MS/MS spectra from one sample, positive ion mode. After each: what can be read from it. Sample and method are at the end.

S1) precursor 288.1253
71.0856, 30 [C5H11+]; 88.0393, 19 [C3H6NO2+]; 99.0804, 79 [C6H11O+]; 166.1226, 100 [C10H16NO+]; 167.1066, 59 [C10H15O2+]; 183.0838, 70 [C10H15OS+]; 184.1332, 54 [C10H18NO2+]; 202.0895, 18 [C9H16NO2S+]; 224.1103, 18 [C12H18NOS+]; 288.1259, 47 [C13H22NO4S+ precursor]
Annotation: Composition C13H22NO4S+; not identified further. Elutes at 3.9 min.

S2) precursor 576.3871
70.0651, 4 [C4H8N+]; 89.0596, 2; 91.0387, 3 [C3H7O3+]; 114.0914, 4 [C6H12NO+]; 126.1278, 3 [C8H16N+]; 157.1011, 5 [C12H13+]; 253.1948, 17 [C19H25+]; 271.2053, 4 [C19H27O+]; 558.3781, 12 [C33H52NO6+]; 576.3890, 100 [C33H54NO7+ precursor]
Annotation: Composition C33H54NO7+; not identified further. Class: Steroids and steroid derivatives. Elutes at 3.9 min.

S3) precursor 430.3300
123.0805, 5 [C8H11O+]; 147.0805, 9 [C10H11O+]; 161.1325, 10 [C12H17+]; 165.0910, 13 [C10H13O2+]; 255.2105, 18 [C19H27+]; 273.2210, 100 [C19H29O+]; 401.3045, 14 [C26H41O3+]; 412.3205, 12 [C27H42NO2+]; 413.3045, 11 [C27H41O3+]; 430.3320, 5 [C27H44NO3+ precursor]
Annotation: Composition C27H44NO3+; not identified further. Class: Steroids and steroid derivatives. Elutes at 3.8 min.

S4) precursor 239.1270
93.0699, 43 [C7H9+]; 107.0855, 30 [C8H11+]; 109.0647, 25 [C7H9O+]; 133.1009, 36 [C10H13+]; 147.0440, 72; 161.0961, 51 [C11H13O+]; 165.0546, 74 [C9H9O3+]; 175.1118, 66 [C12H15O+]; 179.1066, 100 [C11H15O2+]; 239.1264, 64 [C13H19O4+ precursor]
Annotation: Ion C13H19O4+, likely [M+H]+ of C13H18O4; structure open. Elutes at 3.8 min.

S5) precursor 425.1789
83.0491, 40 [C5H7O+]; 127.0390, 20 [C6H7O3+]; 135.0804, 59 [C9H11O+]; 187.1118, 15 [C13H15O+]; 199.1116, 78 [C14H15O+]; 203.1064, 35 [C13H15O2+]; 215.1066, 93 [C14H15O2+]; 227.1065, 92 [C15H15O2+]; 233.1169, 23 [C14H17O3+]; 245.1171, 100 [C15H17O3+]
Annotation: Ion C21H29O9+, likely [M+H]+ of C21H28O9; structure open. Class: Prenol lipids. Elutes at 4.0 min.
Candidates for C21H28O9 [M+H]+, with the chance of each: 0.43 CC(C=CC1(O)C(C)=CC(=O)CC1(C)COC(=O)CC(C)(O)CC(=O)O)=CC(=O)O; 0.10 CC(C=CC1(O)C(C)=CC(=O)CC1(C)CO)=CC(=O)OC(C)(CC(=O)O)CC(=O)O; 0.47 other

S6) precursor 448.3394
147.0801, 10 [C10H11O+]; 165.0908, 11 [C10H13O2+]; 255.2113, 12 [C19H27+]; 273.2212, 100 [C19H29O+]; 395.2946, 13 [C27H39O2+]; 401.3038, 39 [C26H41O3+]; 412.3208, 22 [C27H42NO2+]; 413.3036, 12 [C27H41O3+]; 430.3326, 30 [C27H44NO3+]; 448.3421, 17 [C27H46NO4+ precursor]
Annotation: Composition C27H46NO4+; not identified further. Class: Steroids and steroid derivatives. Elutes at 3.8 min.

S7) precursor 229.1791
95.0854, 13 [C7H11+]; 99.0803, 100 [C6H11O+]; 109.1011, 26 [C8H13+]; 135.1167, 9 [C10H15+]; 137.0960, 14; 155.1066, 28 [C9H15O2+]; 164.9843, 7; 175.1481, 7 [C13H19+]; 193.1586, 9 [C13H21O+]; 211.1690, 14 [C13H23O2+]
Annotation: Composition C13H25O3+; not identified further. Elutes at 3.8 min.

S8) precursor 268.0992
88.0393, 15 [C3H6NO2+]; 122.0600, 13 [C7H8NO+]; 125.0056, 62 [C6H5OS+]; 151.0213, 37 [C8H7OS+]; 164.1071, 100 [C10H14NO+]; 179.0525, 18 [C10H11OS+]; 181.0681, 34 [C10H13OS+]; 197.0266, 72 [C9H9O3S+]; 222.0946, 20 [C12H16NOS+]; 268.0995, 15 [C13H18NO3S+ precursor]
Annotation: Ion formula probably C13H18NO3S+. Elutes at 3.7 min.

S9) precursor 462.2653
126.0219, 100 [C2H8NO3S+]; 159.1168, 63 [C12H15+]; 161.1324, 48 [C12H17+]; 173.1325, 20 [C13H17+]; 185.1323, 22 [C14H17+]; 199.1483, 25 [C15H19+]; 208.0637, 35 [C7H14NO4S+]; 319.2417, 33 [C24H31+]; 337.2519, 37 [C24H33O+]; 462.2647, 24 [C26H40NO4S+ precursor]
Annotation: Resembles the [M+H-2H2O]+ spectrum of taurohyocholic acid (CC(CCC(=O)NCCS(=O)(=O)O)C1CCC2C3C(O)C(O)C4CC(O)CCC4(C)C3CCC12C, m/z 480.2778); the precursor differs by -H2O. That gives C26H40NO4S+. The link is tentative. Elutes at 3.9 min.

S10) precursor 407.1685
83.0491, 38 [C5H7O+]; 127.0389, 17 [C6H7O3+]; 135.0804, 69 [C9H11O+]; 183.1167, 18 [C14H15+]; 199.1116, 67 [C14H15O+]; 203.1064, 33 [C13H15O2+]; 215.1065, 100 [C14H15O2+]; 227.1065, 81 [C15H15O2+]; 233.1171, 16 [C14H17O3+]; 245.1171, 87 [C15H17O3+]
Annotation: Composition C21H27O8+; not identified further. Class: Prenol lipids. Elutes at 4.0 min.
Candidates, with the chance of each: 0.05 CC(C=CC1(O)C(C)=CC(=O)CC1(C)COC(=O)CC(C)(O)CC(=O)O)=CC(=O)O as [M+H-H2O]+; 0.04 CC(C=CC1(O)C(C)=CC(=O)CC1(C)COC(=O)CC(C)=CC(=O)O)=CC(=O)O as [M+H]+ (in silico); 0.04 CC(C=CC1(O)C(C)=CC(=O)CC1(C)CO)=CC(=O)OC(C)(CC(=O)O)CC(=O)O as [M+H-H2O]+; 0.87 other

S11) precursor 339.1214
137.0597, 100 [C8H9O2+]; 151.0389, 38 [C8H7O3+]; 163.0751, 14 [C10H11O2+]; 187.0754, 14 [C12H11O2+]; 189.0546, 14 [C11H9O3+]; 215.0701, 34 [C13H11O3+]; 261.0909, 10 [C18H13O2+]; 289.0856, 27 [C19H13O3+]; 306.0887, 10 [C19H14O4+•]; 321.1115, 30 [C20H17O4+]
Annotation: Composition C20H19O5+; not identified further. Elutes at 4.0 min.

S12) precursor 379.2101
133.1012, 21 [C10H13+]; 135.1168, 20 [C10H15+]; 147.1168, 100 [C11H15+]; 244.0944, 20 [C11H16O6+•]; 267.1738, 23 [C19H23O+]; 283.1684, 35 [C19H23O2+]; 297.1842, 30 [C20H25O2+]; 343.1896, 43 [C21H27O4+]; 361.2000, 49 [C21H29O5+]; 379.2096, 59 [C21H31O6+ precursor]
Annotation: Formula C21H30O6 ([M+H]+), rings plus double bonds: 7. No structure assigned. Elutes at 4.0 min.

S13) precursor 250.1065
84.0807, 15 [C5H10N+]; 121.0283, 100 [C7H5O2+]; 130.0862, 64 [C6H12NO2+]
Annotation: Ion C13H16NO4+, likely [M+H]+ of C13H15NO4; structure open. Elutes at 3.7 min.
Candidates for C13H15NO4 [M+H]+, with the chance of each: 0.12 1-(4-hydroxybenzoyl)piperidine-2-carboxylic acid, O=C(O)C1CCCCN1C(=O)c1ccc(O)cc1; 0.05 1-(4-hydroxybenzoyl)-2-methylpyrrolidine-2-carboxylic acid, CC1(C(=O)O)CCCN1C(=O)c1ccc(O)cc1; 0.83 other

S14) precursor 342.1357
86.0963, 37 [C5H12N+]; 133.0647, 100 [C9H9O+]; 135.0803, 57 [C9H11O+]; 175.1115, 45 [C12H15O+]; 189.1272, 84 [C13H17O+]; 191.1428, 50 [C13H19O+]; 217.1222, 75 [C14H17O2+]; 286.0741, 88 [C12H16NO5S+]; 314.1418, 52 [C15H24NO4S+]; 342.1366, 74 [C16H24NO5S+ precursor]
Annotation: Composition C16H24NO5S+; not identified further. Elutes at 3.8 min.

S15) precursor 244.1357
79.0541, 4; 93.0697, 6 [C7H9+]; 111.0439, 6 [C6H7O2+]; 121.1011, 100 [C9H13+]; 139.1116, 4; 149.0962, 16 [C10H13O+]; 165.0910, 5 [C10H13O2+]; 167.1066, 16 [C10H15O2+]; 199.0783, 7 [C10H15O2S+]; 227.1098, 70 [C12H19O2S+]
Annotation: Composition C12H22NO2S+; not identified further. Elutes at 3.8 min.

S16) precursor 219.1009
131.0855, 17 [C10H11+]; 157.0648, 13 [C11H9O+]; 159.0804, 26 [C11H11O+]; 169.0644, 10 [C12H9O+]; 174.0675, 24 [C11H10O2+•]; 175.0753, 8 [C11H11O2+]; 189.0909, 100 [C12H13O2+]; 191.1066, 8 [C12H15O2+]; 201.0909, 35 [C13H13O2+]; 219.1014, 93 [C13H15O3+ precursor]
Annotation: Composition C13H15O3+; not identified further. Elutes at 3.7 min.

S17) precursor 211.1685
95.0491, 18 [C6H7O+]; 95.0854, 16 [C7H11+]; 99.0803, 100 [C6H11O+]; 109.1011, 21 [C8H13+]; 135.1167, 13 [C10H15+]; 137.0960, 23 [C9H13O+]; 155.1065, 32 [C9H15O2+]; 175.1480, 9 [C13H19+]; 193.1585, 16 [C13H21O+]; 211.1688, 37 [C13H23O2+ precursor]
Annotation: Composition C13H23O2+; not identified further. Elutes at 3.8 min.

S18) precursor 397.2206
135.1168, 24 [C10H15+]; 147.1171, 77 [C11H15+]; 249.1637, 18 [C19H21+]; 267.1743, 38 [C19H23O+]; 268.1822, 39 [C19H24O+•]; 283.1695, 27 [C19H23O2+]; 297.1839, 33 [C20H25O2+]; 325.1813, 32; 343.1901, 71 [C21H27O4+]; 361.2005, 100 [C21H29O5+]
Annotation: Formula C21H32O7 ([M+H]+), rings plus double bonds: 6. No structure assigned. Elutes at 3.8 min.

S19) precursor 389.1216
135.0803, 14 [C9H11O+]; 151.0390, 67 [C8H7O3+]; 153.0546, 18 [C8H9O3+]; 178.0624, 100 [C10H10O3+•]; 193.0494, 22 [C10H9O4+]; 196.0730, 38 [C10H12O4+•]; 199.1116, 28 [C14H15O+]; 215.1063, 20 [C14H15O2+]; 227.1065, 26 [C15H15O2+]; 245.1171, 19 [C15H17O3+]
Annotation: Ion C20H21O8+, likely [M+H]+ of C20H20O8; structure open. Elutes at 4.0 min.
Candidates for C20H20O8 [M+H]+, with the chance of each: 0.27 COc1cc(C2Oc3cc(C=CC=O)cc(OC)c3OC2CO)cc(O)c1O; 0.73 other

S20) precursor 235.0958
122.0812, 2; 149.0123, 3; 157.0651, 3; 161.0596, 2; 175.0754, 100 [C11H11O2+]; 179.1068, 3; 185.0587, 3; 186.1851, 4; 189.0910, 3; 235.0954, 11 [C13H15O4+ precursor]
Annotation: Ion C13H15O4+, likely [M+H]+ of C13H14O4; structure open. Elutes at 4.0 min.

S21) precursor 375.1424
131.0493, 11 [C9H7O+]; 137.0598, 100 [C8H9O2+]; 151.0390, 20 [C8H7O3+]; 163.0754, 35 [C10H11O2+]; 187.0754, 7 [C12H11O2+]; 207.0650, 16 [C11H11O4+]; 215.0704, 53 [C13H11O3+]; 233.0805, 22 [C13H13O4+]; 289.0860, 9 [C19H13O3+]; 321.1123, 23 [C20H17O4+]
Annotation: Composition C20H23O7+; not identified further. Elutes at 4.0 min.

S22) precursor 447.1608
185.0415, 4 [C6H10NaO5+]; 239.0891, 7 [C10H16NaO5+]; 285.1094, 23 [C15H18NaO4+]; 303.1198, 14 [C15H20NaO5+]; 345.1292, 3; 367.1512, 7 [C20H24NaO5+]; 385.1617, 82 [C20H26NaO6+]; 387.1401, 10 [C19H24NaO7+]; 429.1513, 8 [C21H26NaO8+]; 447.1620, 100 [C21H28NaO9+ precursor]
Annotation: Ion C21H28NaO9+, likely [M+Na]+ of C21H28O9; structure open. Elutes at 4.0 min.
Candidates for C21H28O9 [M+Na]+, with the chance of each: 0.24 CC(C=CC1(O)C(C)=CC(=O)CC1(C)COC(=O)CC(C)(O)CC(=O)O)=CC(=O)O; 0.76 other

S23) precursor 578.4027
70.0652, 4 [C4H8N+]; 85.0285, 3 [C4H5O2+]; 114.0913, 5 [C6H12NO+]; 126.1277, 4 [C8H16N+]; 147.1171, 3 [C11H15+]; 161.1326, 4 [C12H17+]; 255.2108, 17 [C19H27+]; 273.2207, 3 [C19H29O+]; 560.3925, 13; 578.4041, 100 [C33H56NO7+ precursor]
Annotation: Ion C33H56NO7+, likely [M+H]+ of C33H55NO7; structure open. Class: Steroids and steroid derivatives. Elutes at 3.9 min.
Candidates for C33H55NO7 [M+H]+, with the chance of each: 0.45 CC1CCC2(NC1)OC1CC3C4CCC5CC(OC6OC(CO)C(O)C(O)C6O)CCC5(C)C4CCC3(C)C1C2C; 0.55 other

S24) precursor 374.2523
60.0810, 20 [C3H10N+]; 85.0284, 31 [C4H5O2+]; 97.0648, 9 [C6H9O+]; 135.1167, 56 [C10H15+]; 149.1325, 11 [C11H17+]; 153.1273, 31 [C10H17O+]; 171.1379, 12 [C10H19O2+]; 195.1378, 8 [C12H19O2+]; 297.1693, 36 [C16H25O5+]; 374.2533, 100 [C19H36NO6+ precursor]
Annotation: Fragments are those of a acylcarnitine. Mass fits CAR 12:1;O2, C19H35NO6, as [M+H]+. Elutes at 4.1 min.

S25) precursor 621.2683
120.0808, 100 [C8H10N+]; 130.0651, 6 [C9H8N+]; 146.0600, 14 [C9H8NO+]; 175.0866, 19 [C10H11N2O+]; 222.1276, 6 [C16H16N+]; 248.1070, 9 [C17H14NO+]; 265.1338, 5 [C17H17N2O+]; 266.1419, 6; 293.1276, 13 [C18H17N2O2+]; 417.1793, 6
Annotation: Ion C36H37N4O6+, likely [M+H]+ of C36H36N4O6; structure open. Elutes at 3.9 min.
Candidates for C36H36N4O6 [M+H]+, with the chance of each: 0.14 NC(Cc1ccccc1)C(=O)NC1C(=O)NC(Cc2ccccc2)C(=O)NC(C(=O)O)Cc2ccc(cc2)OC1c1ccccc1 (in silico); 0.86 other

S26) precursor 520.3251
100.0394, 20 [C4H6NO2+]; 121.1014, 11 [C9H13+]; 253.1949, 36 [C19H25+]; 271.2055, 61 [C19H27O+]; 289.2161, 44 [C19H29O2+]; 431.2789, 17 [C26H39O5+]; 442.2950, 10 [C27H40NO4+]; 460.3054, 100 [C27H42NO5+]; 502.3154, 12 [C29H44NO6+]; 520.3262, 14 [C29H46NO7+ precursor]
Annotation: Ion C29H46NO7+, likely [M+H]+ of C29H45NO7; structure open. Elutes at 4.0 min.

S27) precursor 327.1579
121.0648, 6 [C8H9O+]; 131.0492, 11 [C9H7O+]; 133.0648, 41 [C9H9O+]; 135.0804, 7 [C9H11O+]; 137.0597, 100 [C8H9O2+]; 145.0650, 6 [C10H9O+]; 151.0754, 16 [C9H11O2+]; 163.0754, 80 [C10H11O2+]; 263.1060, 6 [C18H15O2+]; 295.1325, 6 [C19H19O3+]
Annotation: Composition C20H23O4+; not identified further. Elutes at 4.0 min.
Candidates, with the chance of each: 0.30 Secoisolariciresinol, COc1cc(CC(CO)C(CO)Cc2ccc(O)c(OC)c2)ccc1O as [M+H-2H2O]+; 0.03 COc1ccc2c(c1)CC(C1COc3ccc(OC)cc3C1)CO2 as [M+H]+; 0.67 other

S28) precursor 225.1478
107.0854, 21 [C8H11+]; 119.0856, 28 [C9H11+]; 121.1012, 52 [C9H13+]; 135.0805, 26 [C9H11O+]; 137.0960, 76 [C9H13O+]; 147.0804, 36 [C10H11O+]; 147.1168, 33 [C11H15+]; 149.0961, 100 [C10H13O+]; 161.1324, 35 [C12H17+]; 189.1273, 42 [C13H17O+]
Annotation: Composition C13H21O3+; not identified further. Elutes at 4.1 min.

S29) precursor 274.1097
79.0542, 16 [C6H7+]; 91.0542, 4; 93.0334, 6 [C6H5O+]; 93.0699, 51 [C7H9+]; 107.0490, 7 [C7H7O+]; 121.1011, 31 [C9H13+]; 123.0439, 4; 126.0219, 7 [C2H8NO3S+]; 131.0855, 10 [C10H11+]; 149.0961, 100 [C10H13O+]
Annotation: Composition C12H20NO4S+; not identified further. Elutes at 3.9 min.

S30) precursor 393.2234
85.0649, 1 [C5H9O+]; 149.0237, 1 [C8H5O3+]; 205.0835, 18 [C10H14NaO3+]; 211.1304, 13 [C10H20NaO3+]; 257.0439, 2; 273.0750, 1; 277.1770, 3 [C15H26NaO3+]; 357.2043, 1; 375.2153, 5 [C20H32NaO5+]; 393.2247, 100 [C20H34NaO6+ precursor]
Annotation: Ion C20H34NaO6+, likely [M+Na]+ of C20H34O6; structure open. Class: Fatty Acyls. Elutes at 4.0 min.

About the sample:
Source: Ursus arctos
Instrument: Q Exactive
Sample: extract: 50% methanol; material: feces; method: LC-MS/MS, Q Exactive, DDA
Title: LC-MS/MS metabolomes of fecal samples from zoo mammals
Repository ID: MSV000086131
